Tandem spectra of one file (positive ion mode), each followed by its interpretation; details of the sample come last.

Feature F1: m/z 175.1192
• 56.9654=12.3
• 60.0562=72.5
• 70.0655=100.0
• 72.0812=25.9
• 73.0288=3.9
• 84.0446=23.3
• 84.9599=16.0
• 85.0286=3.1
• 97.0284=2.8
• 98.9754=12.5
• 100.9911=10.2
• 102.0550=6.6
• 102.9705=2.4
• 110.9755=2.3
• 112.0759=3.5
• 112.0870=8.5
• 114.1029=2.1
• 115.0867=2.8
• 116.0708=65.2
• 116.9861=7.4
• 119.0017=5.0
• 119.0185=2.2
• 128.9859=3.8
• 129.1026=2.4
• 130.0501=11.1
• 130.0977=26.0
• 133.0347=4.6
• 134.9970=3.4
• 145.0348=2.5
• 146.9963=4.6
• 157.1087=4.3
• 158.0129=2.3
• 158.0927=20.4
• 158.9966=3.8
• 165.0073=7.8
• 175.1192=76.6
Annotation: Formula C6H14N4O2, ion [M+H]+. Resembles Arginine (N=C(N)NCCCC(N)C(=O)O) but not peak for peak; possibly an isomer. (Organic acids and derivatives > Carboxylic acids and derivatives). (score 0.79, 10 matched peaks). Retention 15 s.
Peak assignments: 70.0655 C4H8N+ | 72.0812 C4H10N+ | 112.0870 C5H10N3+ (loss of CH5NO2) | 114.1029 C5H12N3+ (loss of CH3NO2) | 115.0867 C5H11N2O+ (loss of CH4N2O) | 116.0708 C5H10NO2+ (loss of CH5N3) | 130.0977 C5H12N3O+ (loss of CH3NO) | 157.1087 C6H13N4O+ (loss of H2O) | 158.0927 C6H12N3O2+ (loss of NH3) | 175.1192 C6H15N4O2+ (precursor)

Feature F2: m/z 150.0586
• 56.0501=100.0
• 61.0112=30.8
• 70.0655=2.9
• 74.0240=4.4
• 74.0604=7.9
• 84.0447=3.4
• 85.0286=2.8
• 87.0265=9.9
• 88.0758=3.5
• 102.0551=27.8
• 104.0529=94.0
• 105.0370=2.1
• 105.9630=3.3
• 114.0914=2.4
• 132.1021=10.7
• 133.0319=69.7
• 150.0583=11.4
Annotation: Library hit: Methionine; C5H11NO2S; [M+H]+; CSCCC(N)C(=O)O. (Organic acids and derivatives > Carboxylic acids and derivatives). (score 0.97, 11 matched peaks). Retention 20 s.
Peak assignments: 56.0501 C3H6N+ (loss of C2H6O2S) | 61.0112 C2H5S+ (loss of C3H7NO2) | 74.0240 C2H4NO2+ (loss of C3H8S) | 74.0604 C3H8NO+ (loss of C2H4OS) | 84.0447 C4H6NO+ (loss of CH6OS) | 85.0286 C4H5O2+ (loss of CH7NS) | 87.0265 C4H7S+ (loss of CH5NO2) | 102.0551 C4H8NO2+ (loss of CH4S) | 104.0529 C4H10NS+ (loss of CH2O2) | 105.0370 C4H9OS+ (loss of CH3NO) | 133.0319 C5H9O2S+ (loss of NH3) | 150.0583 C5H12NO2S+ (precursor)

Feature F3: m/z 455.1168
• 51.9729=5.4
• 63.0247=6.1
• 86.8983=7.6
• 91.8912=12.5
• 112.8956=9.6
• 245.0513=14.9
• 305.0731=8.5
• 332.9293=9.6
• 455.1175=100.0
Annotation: Unassigned. Retention 16 s.

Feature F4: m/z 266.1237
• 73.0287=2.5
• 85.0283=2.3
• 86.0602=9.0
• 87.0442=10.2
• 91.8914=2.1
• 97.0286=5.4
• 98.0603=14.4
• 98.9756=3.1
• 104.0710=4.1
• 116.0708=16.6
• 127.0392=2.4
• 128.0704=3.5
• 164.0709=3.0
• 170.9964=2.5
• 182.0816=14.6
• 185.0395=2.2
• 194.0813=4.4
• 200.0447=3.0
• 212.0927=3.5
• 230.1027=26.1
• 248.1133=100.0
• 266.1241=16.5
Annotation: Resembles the [M+H]+ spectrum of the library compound (O=CC(NCC(O)CO)C(O)C(O)C(O)CO, m/z 254.1234); the precursor differs by +C. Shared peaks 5, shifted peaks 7. Formula C10H19NO7, [M+H]+. The formula is firmer than the structure. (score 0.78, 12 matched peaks). Retention 18 s.
Peak assignments: 85.0283 C4H5O2+ | 86.0602 C4H8NO+ | 97.0286 C5H5O2+ | 98.0603 C5H8NO+ | 104.0710 C4H10NO2+ | 116.0708 C5H10NO2+ | 127.0392 C6H7O3+ | 128.0704 C6H10NO2+ | 164.0709 C9H10NO2+ | 182.0816 C9H12NO3+ (loss of CH8O4) | 194.0813 C10H12NO3+ (loss of H8O4) | 212.0927 C10H14NO4+ (loss of 3 H2O) | 230.1027 C10H16NO5+ (loss of 2 H2O) | 248.1133 C10H18NO6+ (loss of H2O) | 266.1241 C10H20NO7+ (precursor)

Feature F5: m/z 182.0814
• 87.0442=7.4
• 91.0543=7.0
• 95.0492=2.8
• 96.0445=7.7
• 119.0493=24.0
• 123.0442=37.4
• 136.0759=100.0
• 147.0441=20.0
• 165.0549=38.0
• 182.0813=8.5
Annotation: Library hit: Tyrosine; C9H11NO3; [M+H]+; NC(Cc1ccc(O)cc1)C(=O)O. Class: Organic acids and derivatives > Carboxylic acids and derivatives. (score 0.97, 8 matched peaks). Retention 20 s.
Peak assignments: 91.0543 C7H7+ (loss of C2H5NO3) | 95.0492 C6H7O+ (loss of C3H5NO2) | 119.0493 C8H7O+ (loss of CH5NO2) | 123.0442 C7H7O2+ (loss of C2H5NO) | 136.0759 C8H10NO+ (loss of CH2O2) | 147.0441 C9H7O2+ (loss of H2O + NH3) | 165.0549 C9H9O3+ (loss of NH3) | 182.0813 C9H12NO3+ (precursor)

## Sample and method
Sample origin: Homo sapiens
MS platform: Q Exactive
Material: skin swab
Title: Pharm vs Control Skin study
